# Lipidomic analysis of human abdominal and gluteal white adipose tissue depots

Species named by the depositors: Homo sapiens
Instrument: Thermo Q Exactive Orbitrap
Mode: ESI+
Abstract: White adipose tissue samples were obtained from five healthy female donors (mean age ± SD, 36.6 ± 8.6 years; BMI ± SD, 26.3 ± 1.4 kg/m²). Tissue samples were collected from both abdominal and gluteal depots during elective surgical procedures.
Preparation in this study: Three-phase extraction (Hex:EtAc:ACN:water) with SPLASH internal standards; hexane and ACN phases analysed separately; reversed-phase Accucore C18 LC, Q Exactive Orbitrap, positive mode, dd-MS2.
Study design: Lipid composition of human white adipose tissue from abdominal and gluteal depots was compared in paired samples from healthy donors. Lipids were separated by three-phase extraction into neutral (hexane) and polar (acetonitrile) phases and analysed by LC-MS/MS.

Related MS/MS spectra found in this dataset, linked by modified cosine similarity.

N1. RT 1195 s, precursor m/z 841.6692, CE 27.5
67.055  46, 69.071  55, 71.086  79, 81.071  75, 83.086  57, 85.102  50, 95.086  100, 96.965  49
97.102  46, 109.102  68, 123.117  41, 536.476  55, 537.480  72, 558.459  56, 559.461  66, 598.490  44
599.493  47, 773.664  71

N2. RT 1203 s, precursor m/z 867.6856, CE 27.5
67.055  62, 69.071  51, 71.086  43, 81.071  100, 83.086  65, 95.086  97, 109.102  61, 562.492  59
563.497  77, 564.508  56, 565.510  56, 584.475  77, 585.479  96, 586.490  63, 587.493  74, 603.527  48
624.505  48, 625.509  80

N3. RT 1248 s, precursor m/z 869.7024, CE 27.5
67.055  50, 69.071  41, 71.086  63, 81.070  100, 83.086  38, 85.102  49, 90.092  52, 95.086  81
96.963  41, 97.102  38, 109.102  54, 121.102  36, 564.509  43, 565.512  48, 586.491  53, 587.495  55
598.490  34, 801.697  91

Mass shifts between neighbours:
N2 vs N1: delta m/z 26.016, +C2H2
N3 vs N1: delta m/z 28.033, +C2H4

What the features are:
N2: Ion formula probably C53H96KO6+.
N1: Ion formula probably C51H94KO6+.
N3: Ion formula probably C53H98KO6+.
